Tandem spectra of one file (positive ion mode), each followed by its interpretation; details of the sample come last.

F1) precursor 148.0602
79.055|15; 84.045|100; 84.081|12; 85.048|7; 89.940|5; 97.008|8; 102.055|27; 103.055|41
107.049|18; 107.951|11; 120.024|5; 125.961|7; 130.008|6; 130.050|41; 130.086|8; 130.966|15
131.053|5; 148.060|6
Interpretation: [M+H]+ of C5H9NO4: glutamic acid, NC(CCC(=O)O)C(=O)O. Estimated probability 0.91. It comes off at 0.5 min.
Chance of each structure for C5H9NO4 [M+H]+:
glutamic acid, NC(CCC(=O)O)C(=O)O (0.91)
something else (0.09)
Peak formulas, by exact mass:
84.045: C4H6NO+ (CH2O2 + H2O lost)
102.055: C4H8NO2+ (CH2O2 lost)
130.050: C5H8NO3+ (H2O lost)
148.060: precursor

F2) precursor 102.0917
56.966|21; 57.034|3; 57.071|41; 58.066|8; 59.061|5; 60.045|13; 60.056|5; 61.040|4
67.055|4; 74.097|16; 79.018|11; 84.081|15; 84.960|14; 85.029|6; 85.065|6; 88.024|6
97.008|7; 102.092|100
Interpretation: Composition C5H12NO+; not identified further. Estimated probability 1.00. It comes off at 0.7 min.
Peak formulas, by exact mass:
57.034: C3H5O+ (C2H7N lost)
57.071: C4H9+ (CH3NO lost)
58.066: C3H8N+ (C2H4O lost)
60.045: C2H6NO+ (C3H6 lost)
67.055: C5H7+ (H2O + NH3 lost)
74.097: C4H12N+ (CO lost)
84.081: C5H10N+ (H2O lost)
85.065: C5H9O+ (NH3 lost)
102.092: precursor

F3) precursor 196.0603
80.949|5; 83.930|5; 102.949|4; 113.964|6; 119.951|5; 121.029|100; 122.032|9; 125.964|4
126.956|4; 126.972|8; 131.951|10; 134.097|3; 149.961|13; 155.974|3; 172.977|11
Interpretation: Composition C9H10NO4+; not identified further. Estimated probability 1.00. It comes off at 0.9 min.
Peak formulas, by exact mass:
121.029: C7H5O2+ (C2H5NO2 lost)

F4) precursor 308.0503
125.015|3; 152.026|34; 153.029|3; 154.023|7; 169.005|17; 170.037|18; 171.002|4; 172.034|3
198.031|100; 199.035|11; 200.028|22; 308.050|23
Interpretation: Level 2: Clopidogrel carboxylic acid | C15H14ClNO2S | [M+H]+ | O=C(O)C(c1ccccc1Cl)N1CCc2sccc2C1. It comes off at 2.8 min.
Peak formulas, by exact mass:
125.015: C7H6Cl+ chlorobenzyl
152.026: C8H7ClN+
169.005: C8H6ClO2+
170.037: C8H9ClNO+
198.031: C9H9ClNO2+
308.050: precursor

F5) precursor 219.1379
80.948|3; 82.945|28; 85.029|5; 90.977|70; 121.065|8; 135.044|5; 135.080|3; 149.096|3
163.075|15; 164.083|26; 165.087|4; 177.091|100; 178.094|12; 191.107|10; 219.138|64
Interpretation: Composition C14H19O2+; not identified further. May be an in-source fragment. Estimated probability 0.95. It comes off at 2.9 min.
Peak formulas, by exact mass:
85.029: C4H5O2+
121.065: C8H9O+ (C6H10O lost)
135.044: C8H7O2+ (C6H12 lost)
163.075: C10H11O2+ (C4H8 lost)
164.083: C10H12O2+•
177.091: C11H13O2+ (C3H6 lost)
191.107: C12H15O2+ (C2H4 lost)
219.138: precursor

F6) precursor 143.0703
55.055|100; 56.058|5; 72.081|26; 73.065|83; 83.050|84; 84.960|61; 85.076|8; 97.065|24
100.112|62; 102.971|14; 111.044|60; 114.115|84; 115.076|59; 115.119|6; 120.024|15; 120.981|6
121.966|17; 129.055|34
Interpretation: Composition C7H11O3+; not identified further. May be an in-source fragment. Estimated probability 0.99. It comes off at 3.2 min.
Peak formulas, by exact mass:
55.055: C4H7+ (C3H4O3 lost)
73.065: C4H9O+ (C3H2O2 lost)
83.050: C5H7O+ (C2H4O2 lost)
97.065: C6H9O+ (CH2O2 lost)
111.044: C6H7O2+ (CH4O lost)
115.076: C6H11O2+ (CO lost)
129.055: C6H9O3+ (CH2 lost)

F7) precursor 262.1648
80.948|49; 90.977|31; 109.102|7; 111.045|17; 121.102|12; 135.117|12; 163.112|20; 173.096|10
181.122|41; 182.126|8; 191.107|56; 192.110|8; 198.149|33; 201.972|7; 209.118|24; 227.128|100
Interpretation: Composition C12H24NO5+; not identified further. Estimated probability 1.00. It comes off at 3.2 min.
Peak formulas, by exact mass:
109.102: C8H13+
111.045: C6H7O2+
121.102: C9H13+
135.117: C10H15+
163.112: C11H15O+ (CH9NO4 lost)
173.096: C12H13O+ (H11NO4 lost)
181.122: C11H17O2+ (CH7NO3 lost)
191.107: C12H15O2+ (H9NO3 lost)
198.149: C11H20NO2+ (CH2O2 + H2O lost)
209.118: C12H17O3+ (2 H2O + NH3 lost)
227.128: C12H19O4+ (H2O + NH3 lost)

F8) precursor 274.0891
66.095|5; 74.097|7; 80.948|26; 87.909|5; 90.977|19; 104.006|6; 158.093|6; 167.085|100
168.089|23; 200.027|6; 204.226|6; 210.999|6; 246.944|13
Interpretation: Composition C15H16NO2S+; not identified further. Estimated probability 0.90. It comes off at 3.4 min.
Peak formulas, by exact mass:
167.085: C13H11+

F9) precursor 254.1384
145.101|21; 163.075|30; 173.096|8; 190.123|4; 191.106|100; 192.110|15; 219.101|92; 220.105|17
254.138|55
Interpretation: Composition C13H20NO4+; not identified further. Likely class: Phenylpropanoic acids. Estimated probability 1.00. It comes off at 3.5 min.
Peak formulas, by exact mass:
145.101: C11H13+
163.075: C10H11O2+ (C3H9NO2 lost)
173.096: C12H13O+ (CH7NO3 lost)
191.106: C12H15O2+ (CH5NO2 lost)
219.101: C13H15O3+ (H2O + NH3 lost)
254.138: precursor

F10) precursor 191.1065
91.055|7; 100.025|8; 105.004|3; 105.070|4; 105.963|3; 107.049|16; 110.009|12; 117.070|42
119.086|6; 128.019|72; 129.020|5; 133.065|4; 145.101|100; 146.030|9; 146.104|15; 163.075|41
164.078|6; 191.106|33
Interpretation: Composition C12H15O2+; not identified further. Estimated probability 1.00. It comes off at 3.5 min.
Chance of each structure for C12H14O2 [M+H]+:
2-(4-prop-2-enylphenyl)propanoic acid, C=CCc1ccc(C(C)C(=O)O)cc1 (0.11)
something else (0.89)
Peak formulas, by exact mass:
91.055: C7H7+
107.049: C7H7O+ (C5H8O lost)
117.070: C9H9+ (C3H6O2 lost)
119.086: C9H11+ (C3H4O2 lost)
145.101: C11H13+ (CH2O2 lost)
163.075: C10H11O2+ (C2H4 lost)
191.106: precursor

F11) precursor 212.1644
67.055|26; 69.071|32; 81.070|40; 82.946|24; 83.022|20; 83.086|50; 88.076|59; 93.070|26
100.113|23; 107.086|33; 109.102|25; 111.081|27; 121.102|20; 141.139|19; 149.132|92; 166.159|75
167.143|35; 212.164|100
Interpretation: Composition C12H22NO2+; not identified further. Estimated probability 1.00. It comes off at 3.5 min.
Chance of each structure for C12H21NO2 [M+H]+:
azacyclotridecane-2,13-dione, O=C1CCCCCCCCCCC(=O)N1 (0.10)
something else (0.90)
Peak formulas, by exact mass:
67.055: C5H7+
69.071: C5H9+
81.070: C6H9+
83.086: C6H11+
88.076: C4H10NO+
93.070: C7H9+
100.113: C6H14N+
107.086: C8H11+
109.102: C8H13+
111.081: C7H11O+
121.102: C9H13+ (C3H9NO2 lost)
149.132: C11H17+ (CH5NO2 lost)
166.159: C11H20N+ (CH2O2 lost)
167.143: C11H19O+ (CH3NO lost)
212.164: precursor

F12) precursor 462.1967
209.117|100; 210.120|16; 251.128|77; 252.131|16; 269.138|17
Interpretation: C20H32NO11+; most likely C20H28O11 as [M+NH4]+. No structure assigned. Estimated probability 0.98. It comes off at 3.9 min.
Peak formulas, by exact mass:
209.117: C12H17O3+
251.128: C14H19O4+
269.138: C14H21O5+

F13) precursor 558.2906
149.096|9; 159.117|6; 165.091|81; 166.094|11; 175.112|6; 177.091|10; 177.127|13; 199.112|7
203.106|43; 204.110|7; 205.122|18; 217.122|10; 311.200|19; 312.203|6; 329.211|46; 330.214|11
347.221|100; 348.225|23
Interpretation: C27H44NO11+; most likely C27H40O11 as [M+NH4]+. No structure assigned. Estimated probability 0.98. It comes off at 4.0 min.
Peak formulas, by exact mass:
149.096: C10H13O+
159.117: C12H15+
165.091: C10H13O2+
175.112: C12H15O+
177.091: C11H13O2+
177.127: C12H17O+
199.112: C14H15O+
203.106: C13H15O2+
205.122: C13H17O2+
217.122: C14H17O2+
329.211: C21H29O3+
347.221: C21H31O4+

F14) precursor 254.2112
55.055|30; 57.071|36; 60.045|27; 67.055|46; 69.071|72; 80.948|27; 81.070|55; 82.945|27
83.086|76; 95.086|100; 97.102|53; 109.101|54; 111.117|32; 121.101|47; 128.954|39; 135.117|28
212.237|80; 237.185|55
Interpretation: Composition C15H28NO2+; not identified further. Estimated probability 0.99. It comes off at 4.5 min.
Peak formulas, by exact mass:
55.055: C4H7+
57.071: C4H9+
67.055: C5H7+
69.071: C5H9+
81.070: C6H9+
83.086: C6H11+
95.086: C7H11+
97.102: C7H13+
109.101: C8H13+
111.117: C8H15+
121.101: C9H13+
135.117: C10H15+
237.185: C15H25O2+ (NH3 lost)

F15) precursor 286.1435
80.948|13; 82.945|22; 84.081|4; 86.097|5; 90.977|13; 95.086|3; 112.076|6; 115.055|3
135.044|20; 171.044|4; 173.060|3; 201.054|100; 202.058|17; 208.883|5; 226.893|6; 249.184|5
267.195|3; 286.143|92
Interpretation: Composition C17H20NO3+; not identified further. Likely class: Benzodioxoles. Estimated probability 1.00. It comes off at 4.6 min.
Peak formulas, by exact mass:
86.097: C5H12N+
112.076: C6H10NO+
135.044: C8H7O2+
201.054: C12H9O3+ (C5H11N lost)
286.143: precursor

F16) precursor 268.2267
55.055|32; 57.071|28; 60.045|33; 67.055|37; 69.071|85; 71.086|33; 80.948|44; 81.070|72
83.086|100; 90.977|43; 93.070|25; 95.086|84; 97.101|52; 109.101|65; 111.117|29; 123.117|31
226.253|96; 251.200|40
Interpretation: Composition C16H30NO2+; not identified further. Estimated probability 0.99. It comes off at 4.8 min.
Peak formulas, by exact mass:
55.055: C4H7+
57.071: C4H9+
60.045: C2H6NO+
67.055: C5H7+
69.071: C5H9+
71.086: C5H11+
81.070: C6H9+
83.086: C6H11+
93.070: C7H9+
95.086: C7H11+
97.101: C7H13+
109.101: C8H13+
111.117: C8H15+
123.117: C9H15+
251.200: C16H27O2+ (NH3 lost)

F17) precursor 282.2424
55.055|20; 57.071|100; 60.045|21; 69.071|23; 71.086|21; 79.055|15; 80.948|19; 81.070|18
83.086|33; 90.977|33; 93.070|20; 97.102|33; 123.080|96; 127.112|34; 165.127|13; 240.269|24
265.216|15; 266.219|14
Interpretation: Composition C17H32NO2+; not identified further. Estimated probability 1.00. It comes off at 5.9 min.
Peak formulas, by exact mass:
55.055: C4H7+
57.071: C4H9+
69.071: C5H9+
71.086: C5H11+
79.055: C6H7+
81.070: C6H9+
83.086: C6H11+
93.070: C7H9+
97.102: C7H13+
123.080: C8H11O+
127.112: C8H15O+
165.127: C11H17O+
265.216: C17H29O2+ (NH3 lost)

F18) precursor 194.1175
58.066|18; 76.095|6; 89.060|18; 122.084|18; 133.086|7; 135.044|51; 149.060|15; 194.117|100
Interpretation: Composition C11H16NO2+; not identified further. Estimated probability 0.99. It comes off at 7.1 min.
Chance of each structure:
(3-carboxyphenyl)methyl-trimethylazanium, C[N+](C)(C)Cc1cccc(C(=O)O)c1 as [M]+ (0.22)
(4-carboxyphenyl)methyl-trimethylazanium, C[N+](C)(C)Cc1ccc(C(=O)O)cc1 as [M]+ (0.17)
1,3-Benzodioxolylbutanamine, CCC(N)Cc1ccc2c(c1)OCO2 as [M+H]+ (0.11)
C[N+](C)(C)CC(=O)c1ccc(O)cc1 as [M]+ (in silico) (0.03)
something else (0.47)
Peak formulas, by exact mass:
58.066: C3H8N+
135.044: C8H7O2+ (C3H9N lost)
149.060: C9H9O2+ (C2H7N lost)
194.117: precursor

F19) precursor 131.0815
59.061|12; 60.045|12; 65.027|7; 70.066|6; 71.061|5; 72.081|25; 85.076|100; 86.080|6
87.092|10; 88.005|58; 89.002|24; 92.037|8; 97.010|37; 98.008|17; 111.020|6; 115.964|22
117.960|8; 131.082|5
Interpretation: C5H11N2O2+; most likely C5H10N2O2 as [M+H]+. No structure assigned. Estimated probability 0.91. It comes off at 7.5 min.
Peak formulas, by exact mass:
59.061: C2H7N2+ (C3H4O2 lost)
60.045: C2H6NO+ (C3H5NO lost)
70.066: C4H8N+ (CH3NO2 lost)
71.061: C3H7N2+ (C2H4O2 lost)
72.081: C4H10N+ (CHNO2 lost)
85.076: C4H9N2+ (CH2O2 lost)
87.092: C4H11N2+ (CO2 lost)
131.082: precursor

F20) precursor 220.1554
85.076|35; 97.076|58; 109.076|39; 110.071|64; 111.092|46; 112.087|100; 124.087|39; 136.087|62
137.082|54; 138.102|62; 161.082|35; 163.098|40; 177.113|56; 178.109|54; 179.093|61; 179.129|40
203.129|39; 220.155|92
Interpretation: Best ion formula, uncertain: C11H18N5+. Estimated probability 0.52. It comes off at 7.9 min.
Peak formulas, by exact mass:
85.076: C4H9N2+
97.076: C5H9N2+
109.076: C6H9N2+
110.071: C5H8N3+
111.092: C6H11N2+
112.087: C5H10N3+
124.087: C6H10N3+ (C5H8N2 lost)
136.087: C7H10N3+ (C4H8N2 lost)
137.082: C6H9N4+ (C5H9N lost)
138.102: C7H12N3+ (C4H6N2 lost)
161.082: C8H9N4+ (C3H9N lost)
163.098: C8H11N4+ (C3H7N lost)
178.109: C8H12N5+ (C3H6 lost)
179.129: C9H15N4+ (C2H3N lost)
203.129: C11H15N4+ (NH3 lost)
220.155: precursor

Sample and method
Sample origin: Homo sapiens
Mass spectrometer: Q Exactive
Material: blood plasma
Data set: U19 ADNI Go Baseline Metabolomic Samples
